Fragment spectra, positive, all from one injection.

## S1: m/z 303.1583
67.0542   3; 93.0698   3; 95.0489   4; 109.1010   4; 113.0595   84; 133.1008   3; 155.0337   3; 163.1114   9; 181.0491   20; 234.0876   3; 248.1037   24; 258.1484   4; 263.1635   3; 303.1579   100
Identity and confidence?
Fragment formulas: 181.0491 C9H9O4+, 163.1114 C11H15O+, 113.0595 C6H9O2+, 109.1010 C8H13+. Ion formula C18H23O4+; adduct and structure open. Elutes at 7.2 min.

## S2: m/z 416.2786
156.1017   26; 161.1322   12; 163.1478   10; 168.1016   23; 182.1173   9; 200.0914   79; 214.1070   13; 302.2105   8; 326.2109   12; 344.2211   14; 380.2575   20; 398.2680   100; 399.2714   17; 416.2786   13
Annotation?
Fragments: 398.2680 C25H36NO3+, 200.0914 C9H14NO4+, 156.1017 C8H14NO2+. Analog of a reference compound (CCC(C)c1c(O)c(C(=O)C2C3C(C)CC(C)CC3C=CC2C2(C)OC2C)c(O)n1C); mass difference -14.0157, -CH2. Ion C25H38NO4+, neutral C25H37NO4. Probably one CH2 fewer (demethylated form or lower homolog); the site is not known. The scaffold is a hypothesis. Elutes at 7.1 min.

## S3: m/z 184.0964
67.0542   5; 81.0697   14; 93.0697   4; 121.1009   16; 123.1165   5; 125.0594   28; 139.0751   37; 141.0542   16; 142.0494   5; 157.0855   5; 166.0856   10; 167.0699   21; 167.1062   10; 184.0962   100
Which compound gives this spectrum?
Fragments: 139.0751 C8H11O2+, 125.0594 C7H9O2+. Likely formula C9H13NO3 ([M+H]+, ion C9H14NO3+). Elutes at 7.3 min.
Candidates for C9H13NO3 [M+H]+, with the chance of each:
3-Aipta, CC(=O)C1=C(O)C(C(C)C)NC1=O 0.20
not listed 0.80

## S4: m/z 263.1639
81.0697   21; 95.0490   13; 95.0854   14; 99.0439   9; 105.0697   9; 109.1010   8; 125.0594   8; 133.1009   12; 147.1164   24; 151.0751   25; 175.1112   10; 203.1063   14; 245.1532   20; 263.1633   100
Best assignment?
Assigned ions: 151.0751 C9H11O2+, 147.1164 C11H15+, 81.0697 C6H9+. Ion formula C16H23O3+; adduct and structure open. Elutes at 7.2 min.
Candidates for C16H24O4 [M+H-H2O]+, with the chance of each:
CC1CCCC=CC2CC(O)CC2C(O)C=CC(=O)O1 0.28
not listed 0.72

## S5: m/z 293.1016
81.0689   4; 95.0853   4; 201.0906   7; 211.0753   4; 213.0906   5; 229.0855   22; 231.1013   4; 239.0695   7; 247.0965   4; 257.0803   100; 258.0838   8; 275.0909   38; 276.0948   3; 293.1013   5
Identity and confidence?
Main product ions: 275.0909 C15H15O5+, 257.0803 C15H13O4+, 229.0855 C14H13O3+. Tentative: Altenuene (C15H16O6, [M+H]+), COc1cc(O)c2c(c1)C1=CC(O)C(O)CC1(C)OC2=O, or a close isomer. Elutes at 7.5 min.

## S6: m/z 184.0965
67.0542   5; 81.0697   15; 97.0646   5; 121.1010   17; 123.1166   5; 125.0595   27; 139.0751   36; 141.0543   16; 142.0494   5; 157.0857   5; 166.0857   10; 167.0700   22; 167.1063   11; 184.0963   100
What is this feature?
Assigned ions: 139.0751 C8H11O2+, 125.0595 C7H9O2+. Likely formula C9H13NO3 ([M+H]+, ion C9H14NO3+). Elutes at 7.4 min.
Candidates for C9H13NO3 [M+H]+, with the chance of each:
3-Aipta, CC(=O)C1=C(O)C(C(C)C)NC1=O 0.20
not listed 0.80

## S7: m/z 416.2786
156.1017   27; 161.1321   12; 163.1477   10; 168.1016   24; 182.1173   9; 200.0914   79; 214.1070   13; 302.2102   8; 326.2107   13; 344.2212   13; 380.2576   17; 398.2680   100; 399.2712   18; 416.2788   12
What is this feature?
Main product ions: 398.2680 C25H36NO3+, 200.0914 C9H14NO4+, 168.1016 C9H14NO2+, 156.1017 C8H14NO2+. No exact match. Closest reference: a known compound, CCC(C)c1c(O)c(C(=O)C2C3C(C)CC(C)CC3C=CC2C2(C)OC2C)c(O)n1C ([M+H]+ 430.2952), shifted by -14.0157 (-CH2). Likely C25H37NO4, observed as [M+H]+. Reads as one CH2 fewer (demethylated form or lower homolog). Treat the relationship as a lead only. Elutes at 7.5 min.

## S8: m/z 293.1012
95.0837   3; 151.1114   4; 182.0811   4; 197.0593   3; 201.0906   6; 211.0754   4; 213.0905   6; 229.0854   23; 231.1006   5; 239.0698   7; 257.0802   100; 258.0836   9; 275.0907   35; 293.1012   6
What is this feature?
Assigned ions: 275.0907 C15H15O5+, 257.0802 C15H13O4+, 239.0698 C15H11O3+, 229.0854 C14H13O3+, 213.0905 C14H13O2+, 201.0906 C13H13O2+. Level 3: C15H16O6 | [M+H]+ | Altenuene or isomer | COc1cc(O)c2c(c1)C1=CC(O)C(O)CC1(C)OC2=O. Belongs to Organoheterocyclic compounds > Benzopyrans. Elutes at 7.3 min.

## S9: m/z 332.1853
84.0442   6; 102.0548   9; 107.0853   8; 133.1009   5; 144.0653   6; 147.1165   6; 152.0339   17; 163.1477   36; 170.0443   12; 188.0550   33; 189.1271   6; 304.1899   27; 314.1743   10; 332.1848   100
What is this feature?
Peaks explained: 304.1899 C18H26NO3+, 163.1477 C12H19+, 152.0339 C7H6NO3+. Ion formula C19H26NO4+; adduct and structure open. Elutes at 7.4 min.

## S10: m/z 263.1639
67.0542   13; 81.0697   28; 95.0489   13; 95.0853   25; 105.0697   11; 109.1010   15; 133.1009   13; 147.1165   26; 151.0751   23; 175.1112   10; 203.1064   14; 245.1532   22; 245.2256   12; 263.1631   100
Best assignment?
Main product ions: 147.1165 C11H15+, 95.0853 C7H11+, 81.0697 C6H9+. Ion formula C16H23O3+; adduct and structure open. Elutes at 7.4 min.
Candidates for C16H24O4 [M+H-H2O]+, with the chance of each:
CC1CCCC=CC2CC(O)CC2C(O)C=CC(=O)O1 0.28
not listed 0.72

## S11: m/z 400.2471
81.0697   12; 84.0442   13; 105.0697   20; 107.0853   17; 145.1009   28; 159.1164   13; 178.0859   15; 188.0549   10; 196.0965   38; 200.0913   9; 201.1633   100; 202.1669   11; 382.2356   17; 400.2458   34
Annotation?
Peaks explained: 201.1633 C15H21+, 196.0965 C10H14NO3+, 145.1009 C11H13+. C24H33NO4, [M+H]+: Altersetin or an isomer (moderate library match). C1(=C(O)C2(C)C(C=CC=CC)C=CC3CC(C)CCC32)C(=O)C(C(C)O)N=C1O Ambiguous: CC=CC=CC1C=CC2CC(C)CCC2C1(C)C(=O)c1c(O)[nH]c(C(C)O)c1O fits too. (Organoheterocyclic compounds / Pyrrolines). Elutes at 7.2 min.

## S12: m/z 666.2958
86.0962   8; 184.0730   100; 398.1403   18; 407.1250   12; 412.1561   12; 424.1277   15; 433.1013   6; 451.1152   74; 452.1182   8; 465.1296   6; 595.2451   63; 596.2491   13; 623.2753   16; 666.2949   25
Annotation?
Main product ions: 595.2451 C33H32FN6O4+, 451.1152 C24H15N6O4+, 86.0962 C5H12N+. Ion C35H37FN9O4+; neutral C35H36FN9O4, RDBE 22; structure open. Elutes at 7.1 min.

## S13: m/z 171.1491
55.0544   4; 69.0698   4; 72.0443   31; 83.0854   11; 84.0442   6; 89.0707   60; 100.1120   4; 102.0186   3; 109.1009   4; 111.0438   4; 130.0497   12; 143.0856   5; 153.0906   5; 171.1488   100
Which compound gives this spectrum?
Peaks explained: 109.1009 C8H13+, 89.0707 C3H9N2O+, 84.0442 C4H6NO+, 83.0854 C6H11+, 72.0443 C3H6NO+, 69.0698 C5H9+. Likely formula C9H18N2O ([M+H]+, ion C9H19N2O+). Elutes at 7.5 min.
Candidates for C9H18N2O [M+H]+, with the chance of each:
3-Cyclohexyl-1,1-dimethylurea, CN(C)C(=O)NC1CCCCC1 0.14
not listed 0.86

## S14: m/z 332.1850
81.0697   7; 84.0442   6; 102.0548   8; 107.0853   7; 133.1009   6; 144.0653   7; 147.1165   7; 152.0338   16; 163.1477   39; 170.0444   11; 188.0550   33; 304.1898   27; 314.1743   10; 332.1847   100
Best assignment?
Fragments: 304.1898 C18H26NO3+, 163.1477 C12H19+, 152.0338 C7H6NO3+. Ion formula C19H26NO4+; adduct and structure open. Elutes at 7.2 min.

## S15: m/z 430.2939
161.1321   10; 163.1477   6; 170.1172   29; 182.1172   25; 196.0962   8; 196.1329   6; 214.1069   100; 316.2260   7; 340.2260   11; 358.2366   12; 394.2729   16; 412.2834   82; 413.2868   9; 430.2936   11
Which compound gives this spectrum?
Losses: H2O (water) to 412.2834. Level 2: C26H39NO4 | [M+H]+ | CCC(C)c1c(O)c(C(=O)C2C3C(C)CC(C)CC3C=CC2C2(C)OC2C)c(O)n1C. Elutes at 7.1 min.

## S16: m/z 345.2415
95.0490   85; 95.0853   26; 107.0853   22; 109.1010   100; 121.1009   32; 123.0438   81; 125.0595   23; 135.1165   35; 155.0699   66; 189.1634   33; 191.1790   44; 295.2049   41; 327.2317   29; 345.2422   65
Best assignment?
Assigned ions: 109.1010 C8H13+, 95.0490 C6H7O+. Ion formula C22H33O3+; adduct and structure open. Class: Prenol lipids. Elutes at 7.1 min.

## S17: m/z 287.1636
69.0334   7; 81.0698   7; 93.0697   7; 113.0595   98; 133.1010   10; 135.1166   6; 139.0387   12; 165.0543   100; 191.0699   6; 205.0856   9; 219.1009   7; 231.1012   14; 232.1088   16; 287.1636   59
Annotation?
Fragments: 231.1012 C14H15O3+, 165.0543 C9H9O3+, 139.0387 C7H7O3+, 113.0595 C6H9O2+. Ion formula C18H23O3+; adduct and structure open. Elutes at 7.6 min.

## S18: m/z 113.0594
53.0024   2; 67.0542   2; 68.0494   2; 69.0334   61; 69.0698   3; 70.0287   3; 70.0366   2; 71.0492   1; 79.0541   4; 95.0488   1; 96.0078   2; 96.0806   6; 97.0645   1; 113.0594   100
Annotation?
Ion formula C6H9O2+; adduct and structure open. Possibly formed in the source. Elutes at 7.3 min.

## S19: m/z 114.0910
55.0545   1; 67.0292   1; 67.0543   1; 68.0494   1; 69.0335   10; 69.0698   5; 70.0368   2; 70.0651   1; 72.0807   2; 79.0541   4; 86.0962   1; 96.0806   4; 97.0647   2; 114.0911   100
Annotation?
Main product ions: 96.0806 C6H10N+, 79.0541 C6H7+, 69.0698 C5H9+, 69.0335 C4H5O+. Ion formula C6H12NO+; adduct and structure open. Elutes at 7.3 min.

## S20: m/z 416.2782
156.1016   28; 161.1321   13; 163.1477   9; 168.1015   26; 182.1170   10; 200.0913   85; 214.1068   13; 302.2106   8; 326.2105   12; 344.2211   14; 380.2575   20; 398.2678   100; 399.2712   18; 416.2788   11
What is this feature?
Fragments: 398.2678 C25H36NO3+, 200.0913 C9H14NO4+, 156.1016 C8H14NO2+. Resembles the [M+H]+ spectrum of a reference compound (CCC(C)c1c(O)c(C(=O)C2C3C(C)CC(C)CC3C=CC2C2(C)OC2C)c(O)n1C, m/z 430.2952); the precursor differs by -CH2. Formula C25H37NO4, [M+H]+. Reads as one CH2 fewer (demethylated form or lower homolog). Treat the relationship as a lead only. Elutes at 7.3 min.

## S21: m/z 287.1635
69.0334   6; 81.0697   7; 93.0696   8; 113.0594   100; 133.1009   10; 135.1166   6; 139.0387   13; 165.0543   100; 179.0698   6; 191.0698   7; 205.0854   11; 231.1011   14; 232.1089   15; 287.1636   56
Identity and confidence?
Fragment formulas: 231.1011 C14H15O3+, 165.0543 C9H9O3+, 113.0594 C6H9O2+. Ion formula C18H23O3+; adduct and structure open. Elutes at 7.4 min.

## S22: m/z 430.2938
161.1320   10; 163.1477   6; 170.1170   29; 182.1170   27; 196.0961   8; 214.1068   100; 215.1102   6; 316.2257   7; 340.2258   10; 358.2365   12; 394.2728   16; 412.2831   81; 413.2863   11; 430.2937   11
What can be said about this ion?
The precursor loses H2O (water) to 412.2831. C26H39NO4, [M+H]+, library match (level 2). SMILES CCC(C)c1c(O)c(C(=O)C2C3C(C)CC(C)CC3C=CC2C2(C)OC2C)c(O)n1C. Elutes at 7.3 min.

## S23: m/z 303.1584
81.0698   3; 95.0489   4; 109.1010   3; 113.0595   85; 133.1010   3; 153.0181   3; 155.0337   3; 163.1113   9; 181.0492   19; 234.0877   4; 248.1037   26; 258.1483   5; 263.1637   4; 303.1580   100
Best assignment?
Fragment formulas: 181.0492 C9H9O4+, 163.1113 C11H15O+, 133.1010 C10H13+, 113.0595 C6H9O2+, 109.1010 C8H13+, 95.0489 C6H7O+. Ion formula C18H23O4+; adduct and structure open. Elutes at 7.6 min.

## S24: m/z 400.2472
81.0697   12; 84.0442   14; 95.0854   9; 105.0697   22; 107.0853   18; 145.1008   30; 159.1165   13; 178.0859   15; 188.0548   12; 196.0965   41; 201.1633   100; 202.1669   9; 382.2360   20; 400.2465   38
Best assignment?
Assigned ions: 382.2360 C24H32NO3+, 201.1633 C15H21+, 196.0965 C10H14NO3+, 145.1008 C11H13+, 107.0853 C8H11+, 105.0697 C8H9+. Tentative: Altersetin (C24H33NO4, [M+H]+), CC=CC=CC1C=CC2CC(C)CCC2C1(C)C(O)=C1C(=O)C(C(C)O)N=C1O, or a close isomer. Ambiguous: CC=CC=CC1C=CC2CC(C)CCC2C1(C)C(=O)c1c(O)[nH]c(C(C)O)c1O fits too. Belongs to Pyrrolines. Elutes at 7.4 min.

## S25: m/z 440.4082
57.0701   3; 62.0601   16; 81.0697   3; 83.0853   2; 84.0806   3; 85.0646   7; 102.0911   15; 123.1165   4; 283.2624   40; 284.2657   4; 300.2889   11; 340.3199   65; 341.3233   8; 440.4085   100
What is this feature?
Fragment formulas: 340.3199 C21H42NO2+, 283.2624 C18H35O2+. Likely formula C27H53NO3 ([M+H]+, ion C27H54NO3+). Class: Fatty Acyls. Elutes at 7.3 min.
Candidates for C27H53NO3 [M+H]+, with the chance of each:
CCCCCCCCCCCCCCCC(=O)OCCN1C(C)(C)CC(O)CC1(C)C (in silico) 0.20
not listed 0.80

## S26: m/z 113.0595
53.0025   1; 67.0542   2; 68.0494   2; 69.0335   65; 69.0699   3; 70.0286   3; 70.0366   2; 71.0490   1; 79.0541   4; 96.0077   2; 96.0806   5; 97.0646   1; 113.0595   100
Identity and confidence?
Assigned ions: 69.0699 C5H9+, 69.0335 C4H5O+. Ion formula C6H9O2+; adduct and structure open. Possibly formed in the source. Elutes at 7.1 min.

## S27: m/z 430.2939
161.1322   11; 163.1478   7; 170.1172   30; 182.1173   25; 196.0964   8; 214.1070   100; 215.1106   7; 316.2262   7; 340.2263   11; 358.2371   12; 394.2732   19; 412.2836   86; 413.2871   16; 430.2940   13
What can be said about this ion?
Assigned ions: 412.2836 C26H38NO3+, 214.1070 C10H16NO4+, 170.1172 C9H16NO2+. C26H39NO4, [M+H]+, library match (level 2). SMILES CCC(C)c1c(O)c(C(=O)C2C3C(C)CC(C)CC3C=CC2C2(C)OC2C)c(O)n1C. Elutes at 7.6 min.

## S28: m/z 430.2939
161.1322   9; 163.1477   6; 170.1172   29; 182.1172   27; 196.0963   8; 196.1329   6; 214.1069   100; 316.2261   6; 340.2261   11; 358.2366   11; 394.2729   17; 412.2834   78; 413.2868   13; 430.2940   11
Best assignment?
Neutral losses: H2O (water) to 412.2834. Level 2: C26H39NO4 | [M+H]+ | CCC(C)c1c(O)c(C(=O)C2C3C(C)CC(C)CC3C=CC2C2(C)OC2C)c(O)n1C. Elutes at 7.4 min.

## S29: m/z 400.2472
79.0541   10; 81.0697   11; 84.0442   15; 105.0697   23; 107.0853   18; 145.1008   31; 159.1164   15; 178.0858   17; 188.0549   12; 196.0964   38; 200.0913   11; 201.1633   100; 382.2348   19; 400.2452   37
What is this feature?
[M+H]+ of Altersetin (C24H33NO4); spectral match. CC=CC=CC1C=CC2CC(C)CCC2C1(C)C(O)=C1C(=O)C(C(C)O)N=C1O The isomer CC=CC=CC1C=CC2CC(C)CCC2C1(C)C(=O)c1c(O)[nH]c(C(C)O)c1O fits about as well. Belongs to Organoheterocyclic compounds > Pyrrolines. Elutes at 7.6 min.

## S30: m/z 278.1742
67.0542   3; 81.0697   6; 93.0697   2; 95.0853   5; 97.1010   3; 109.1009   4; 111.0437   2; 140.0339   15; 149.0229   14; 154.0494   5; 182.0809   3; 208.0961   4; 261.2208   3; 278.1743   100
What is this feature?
Likely formula C16H23NO3 ([M+H]+, ion C16H24NO3+). Elutes at 7.3 min.
Candidates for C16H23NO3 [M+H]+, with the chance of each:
Cordypyridone B, C=CC1(C)CC(C)CC(C)C1c1c(O)ccn(O)c1=O 0.18
CC1CC(C)C2c3c(ccn(O)c3=O)OC(C)C2(C)C1 0.08
Asperpyridone A, COn1ccc2c(c1=O)C1C(C)CC(C)CC1C(C)O2 0.04
Hypocrellutin A, CC1CC(C)C2c3c(ccn(O)c3=O)OC(C)(C1)C2C 0.04
Methyl pyridoxatin, C=CC1CC(C)CC(C)C1c1c(O)ccn(OC)c1=O 0.03
not listed 0.63

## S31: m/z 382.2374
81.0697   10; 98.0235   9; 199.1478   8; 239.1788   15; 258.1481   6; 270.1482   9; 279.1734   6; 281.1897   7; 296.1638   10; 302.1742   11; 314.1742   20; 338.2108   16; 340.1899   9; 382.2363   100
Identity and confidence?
Main product ions: 338.2108 C22H28NO2+, 314.1742 C19H24NO3+, 239.1788 C18H23+. Ion formula C24H32NO3+; adduct and structure open. Elutes at 7.2 min.

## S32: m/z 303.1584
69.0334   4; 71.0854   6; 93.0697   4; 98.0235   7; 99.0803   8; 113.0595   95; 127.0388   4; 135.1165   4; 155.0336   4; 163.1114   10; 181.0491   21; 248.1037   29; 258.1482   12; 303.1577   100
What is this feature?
Peaks explained: 181.0491 C9H9O4+, 163.1114 C11H15O+, 113.0595 C6H9O2+. Ion formula C18H23O4+; adduct and structure open. Elutes at 7.4 min.

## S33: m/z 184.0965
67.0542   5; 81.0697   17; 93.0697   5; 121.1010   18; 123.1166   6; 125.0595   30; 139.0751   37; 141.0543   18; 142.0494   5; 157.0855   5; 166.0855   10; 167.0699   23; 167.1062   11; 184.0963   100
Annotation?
Fragments: 167.0699 C9H11O3+, 166.0855 C9H12NO2+, 141.0543 C7H9O3+, 139.0751 C8H11O2+, 125.0595 C7H9O2+, 81.0697 C6H9+. Likely formula C9H13NO3 ([M+H]+, ion C9H14NO3+). Elutes at 7.1 min.
Candidates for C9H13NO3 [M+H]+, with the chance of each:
3-Aipta, CC(=O)C1=C(O)C(C(C)C)NC1=O 0.20
not listed 0.80

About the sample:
Mass spectrometer: Q Exactive
Method: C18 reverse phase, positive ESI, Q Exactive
Run type: blank
Title: Chemical and Genetic Fungal Diversity
Tags: LCMS, ALTERNARIA
MassIVE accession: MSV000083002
